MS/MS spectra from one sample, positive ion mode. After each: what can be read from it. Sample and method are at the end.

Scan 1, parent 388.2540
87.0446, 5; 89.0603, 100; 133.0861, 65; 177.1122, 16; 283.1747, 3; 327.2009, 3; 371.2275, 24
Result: Octaethylene glycol, OCCOCCOCCOCCOCCOCCOCCOCCO or a close isomer (C16H34O9, [M+NH4]+). Likely class: Organooxygen compounds. (p = 0.93). Retention time: 217 s.
Peak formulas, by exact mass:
- 177.1122: C8H17O4+
- 133.0861: C6H13O3+
- 89.0603: C4H9O2+
- 87.0446: C4H7O2+
Structure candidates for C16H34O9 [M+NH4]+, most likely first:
- Octaethylene glycol, OCCOCCOCCOCCOCCOCCOCCOCCO: 0.45
- not listed: 0.55

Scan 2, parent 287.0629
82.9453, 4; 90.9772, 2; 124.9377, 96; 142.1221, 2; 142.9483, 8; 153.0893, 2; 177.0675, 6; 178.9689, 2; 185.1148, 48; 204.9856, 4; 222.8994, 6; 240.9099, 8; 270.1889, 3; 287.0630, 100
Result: Unassigned. Retention time: 204 s.

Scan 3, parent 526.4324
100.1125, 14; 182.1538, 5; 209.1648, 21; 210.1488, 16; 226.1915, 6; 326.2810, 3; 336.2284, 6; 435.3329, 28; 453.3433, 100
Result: No confident match or formula. Retention time: 279 s.

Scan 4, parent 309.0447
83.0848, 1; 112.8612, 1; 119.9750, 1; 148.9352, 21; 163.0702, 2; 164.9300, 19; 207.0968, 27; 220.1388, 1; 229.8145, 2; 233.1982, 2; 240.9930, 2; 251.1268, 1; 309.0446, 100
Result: Not annotated. Retention time: 201 s.

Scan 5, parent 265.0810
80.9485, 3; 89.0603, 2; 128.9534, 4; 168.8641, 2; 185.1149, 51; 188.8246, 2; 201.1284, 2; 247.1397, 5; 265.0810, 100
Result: Ion C8H19NaO6P+, likely [M+Na]+ of C8H19O6P; structure open. Likely class: Organic phosphoric acids and derivatives. (p = 0.99). Retention time: 215 s.
Peak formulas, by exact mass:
- 265.0810: precursor
- 185.1149: C8H18NaO3+
- 89.0603: C4H9O2+
Structure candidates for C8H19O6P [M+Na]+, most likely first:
- 2-(2-butoxyethoxy)ethyl dihydrogen phosphate, CCCCOCCOCCOP(=O)(O)O: 0.37
- not listed: 0.63

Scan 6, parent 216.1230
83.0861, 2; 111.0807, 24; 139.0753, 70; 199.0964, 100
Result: Ion C10H18NO4+, likely [M+NH4]+ of C10H14O4; structure open. (p = 0.95). Retention time: 308 s.
Peak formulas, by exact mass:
- 199.0964: C10H15O4+
- 139.0753: C8H11O2+
- 111.0807: C7H11O+

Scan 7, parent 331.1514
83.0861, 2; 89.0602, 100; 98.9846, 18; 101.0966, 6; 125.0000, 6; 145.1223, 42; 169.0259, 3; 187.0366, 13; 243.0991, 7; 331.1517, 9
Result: Ion C12H28O8P+, likely [M+H]+ of C12H27O8P; structure open. Likely class: Organic phosphoric acids and derivatives. (p = 0.99). Retention time: 229 s.
Peak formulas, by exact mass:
- 331.1517: precursor
- 243.0991: C8H20O6P+
- 187.0366: C4H12O6P+
- 145.1223: C8H17O2+
- 125.0000: C2H6O4P+
- 101.0966: C6H13O+
- 98.9846: H4O4P+
- 89.0602: C4H9O2+
Structure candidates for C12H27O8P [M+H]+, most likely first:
- CCCCOCCOCCOP(=O)(O)OCCOCCO (in silico): 0.19
- CCCCOCCOCCOCCOCCOP(=O)(O)O: 0.03
- not listed: 0.78

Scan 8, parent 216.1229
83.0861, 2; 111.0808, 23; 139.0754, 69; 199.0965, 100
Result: Ion formula C10H18NO4+; adduct and structure open. (p = 1.00). Retention time: 314 s.
Peak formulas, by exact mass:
- 199.0965: C10H15O4+
- 139.0754: C8H11O2+
- 111.0808: C7H11O+

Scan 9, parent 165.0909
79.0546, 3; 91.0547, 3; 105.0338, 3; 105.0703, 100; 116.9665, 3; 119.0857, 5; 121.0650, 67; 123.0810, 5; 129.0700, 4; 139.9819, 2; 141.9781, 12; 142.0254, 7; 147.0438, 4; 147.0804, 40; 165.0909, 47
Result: Ion formula C10H13O2+; adduct and structure open. May be an in-source fragment. (p = 1.00). Retention time: 288 s.
Peak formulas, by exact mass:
- 165.0909: precursor
- 147.0804: C10H11O+
- 129.0700: C10H9+
- 123.0810: C8H11O+
- 121.0650: C8H9O+
- 119.0857: C9H11+
- 105.0703: C8H9+

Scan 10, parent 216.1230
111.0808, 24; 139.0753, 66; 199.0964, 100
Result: Ion C10H18NO4+, likely [M+NH4]+ of C10H14O4; structure open. (p = 0.95). Retention time: 319 s.
Peak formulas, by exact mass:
- 199.0964: C10H15O4+
- 139.0753: C8H11O2+
- 111.0808: C7H11O+

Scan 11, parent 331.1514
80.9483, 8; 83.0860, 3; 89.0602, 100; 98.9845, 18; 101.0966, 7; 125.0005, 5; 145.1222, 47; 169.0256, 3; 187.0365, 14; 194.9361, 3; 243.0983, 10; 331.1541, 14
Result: Ion C12H28O8P+, likely [M+H]+ of C12H27O8P; structure open. Likely class: Organic phosphoric acids and derivatives. (p = 0.99). Retention time: 243 s.
Peak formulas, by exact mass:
- 331.1541: precursor
- 187.0365: C4H12O6P+
- 145.1222: C8H17O2+
- 125.0005: C2H6O4P+
- 101.0966: C6H13O+
- 98.9845: H4O4P+
- 89.0602: C4H9O2+
Structure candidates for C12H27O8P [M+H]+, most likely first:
- CCCCOCCOCCOP(=O)(O)OCCOCCO (in silico): 0.19
- CCCCOCCOCCOCCOCCOP(=O)(O)O: 0.03
- not listed: 0.78

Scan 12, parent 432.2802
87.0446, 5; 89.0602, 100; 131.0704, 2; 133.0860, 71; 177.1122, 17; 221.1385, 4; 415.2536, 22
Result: Nonaethylene glycol, OCCOCCOCCOCCOCCOCCOCCOCCOCCO or a close isomer (C18H38O10, [M+NH4]+). Likely class: Organooxygen compounds. (p = 0.94). Retention time: 232 s.
Peak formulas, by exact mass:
- 221.1385: C10H21O5+
- 177.1122: C8H17O4+
- 133.0860: C6H13O3+
- 89.0602: C4H9O2+
- 87.0446: C4H7O2+
Structure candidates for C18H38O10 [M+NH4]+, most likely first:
- Nonaethylene glycol, OCCOCCOCCOCCOCCOCCOCCOCCOCCO: 0.44
- not listed: 0.56

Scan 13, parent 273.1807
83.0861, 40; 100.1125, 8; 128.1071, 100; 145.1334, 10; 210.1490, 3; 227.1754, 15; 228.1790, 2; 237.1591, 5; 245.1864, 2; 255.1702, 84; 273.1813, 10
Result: Ion C13H25N2O4+, likely [M+H]+ of C13H24N2O4; structure open. (p = 0.91). Retention time: 220 s.
Peak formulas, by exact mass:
- 273.1813: precursor
- 255.1702: C13H23N2O3+
- 227.1754: C12H23N2O2+
- 145.1334: C7H17N2O+
- 128.1071: C7H14NO+
- 100.1125: C6H14N+
- 83.0861: C6H11+

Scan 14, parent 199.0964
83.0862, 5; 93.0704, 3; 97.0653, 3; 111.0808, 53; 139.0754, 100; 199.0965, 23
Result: Ion formula C10H15O4+; adduct and structure open. (p = 1.00). Retention time: 317 s.
Peak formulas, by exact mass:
- 199.0965: precursor
- 139.0754: C8H11O2+
- 111.0808: C7H11O+
- 83.0862: C6H11+

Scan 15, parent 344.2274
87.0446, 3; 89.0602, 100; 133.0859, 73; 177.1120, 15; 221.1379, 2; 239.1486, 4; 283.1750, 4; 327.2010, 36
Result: heptaethylene glycol, OCCOCCOCCOCCOCCOCCOCCO; C14H30O8, [M+NH4]+. No standard was run. (p = 0.96). Retention time: 194 s.
Peak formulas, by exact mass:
- 177.1120: C8H17O4+
- 133.0859: C6H13O3+
- 89.0602: C4H9O2+
Structure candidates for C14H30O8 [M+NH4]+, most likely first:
- heptaethylene glycol, OCCOCCOCCOCCOCCOCCOCCO: 0.96
- not listed: 0.04

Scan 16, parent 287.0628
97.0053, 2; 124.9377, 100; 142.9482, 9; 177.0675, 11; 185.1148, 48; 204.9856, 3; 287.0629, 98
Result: Not annotated. Retention time: 199 s.

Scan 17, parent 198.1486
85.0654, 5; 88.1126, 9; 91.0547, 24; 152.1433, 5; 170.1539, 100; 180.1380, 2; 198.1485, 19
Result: Ion formula C11H20NO2+; adduct and structure open. (p = 1.00). Retention time: 280 s.
Peak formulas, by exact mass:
- 198.1485: precursor
- 170.1539: C10H20NO+
- 152.1433: C10H18N+
- 91.0547: C7H7+
- 88.1126: C5H14N+
- 85.0654: C5H9O+

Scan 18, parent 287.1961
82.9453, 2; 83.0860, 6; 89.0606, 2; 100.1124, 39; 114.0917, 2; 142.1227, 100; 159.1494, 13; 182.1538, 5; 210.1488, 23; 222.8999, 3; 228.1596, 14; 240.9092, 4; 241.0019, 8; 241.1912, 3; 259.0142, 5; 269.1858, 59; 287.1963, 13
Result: Ion C14H27N2O4+, likely [M+H]+ of C14H26N2O4; structure open. Likely class: Fatty Acyls. (p = 0.95). Retention time: 236 s.
Peak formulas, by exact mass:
- 287.1963: precursor
- 269.1858: C14H25N2O3+
- 228.1596: C12H22NO3+
- 210.1488: C12H20NO2+
- 182.1538: C11H20NO+
- 159.1494: C8H19N2O+
- 142.1227: C8H16NO+
- 100.1124: C6H14N+
- 83.0860: C6H11+
Structure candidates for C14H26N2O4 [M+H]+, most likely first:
- CC(=O)NCCCCCCNC(=O)CCCCC(=O)O (in silico): 0.17
- not listed: 0.83

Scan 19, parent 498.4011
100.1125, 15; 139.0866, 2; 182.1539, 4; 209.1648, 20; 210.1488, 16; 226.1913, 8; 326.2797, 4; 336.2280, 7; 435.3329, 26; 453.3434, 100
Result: Unassigned. Retention time: 289 s.

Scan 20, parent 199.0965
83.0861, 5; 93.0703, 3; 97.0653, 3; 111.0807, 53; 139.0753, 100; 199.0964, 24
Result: Ion formula C10H15O4+; adduct and structure open. (p = 1.00). Retention time: 312 s.
Peak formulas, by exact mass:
- 199.0964: precursor
- 139.0753: C8H11O2+
- 111.0807: C7H11O+
- 83.0861: C6H11+

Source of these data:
Source given for the study: environmental samples
MS platform: Q Exactive
Preparation in this study: XAD resin in situ extraction of marine sediment; methanol elution; LC-MS/MS on Q Exactive.
Study design: Marine sediment was sampled with XAD resin used for in situ extraction of metabolites, and analysed by LC-MS/MS. Runs include sediment extracts, blanks, process controls and a QC.
Material: marine sediment
Extract: XAD resin in situ extraction
Title: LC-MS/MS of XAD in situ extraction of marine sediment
Tags: XAD resine, Marine sediment, LC-MS/MS
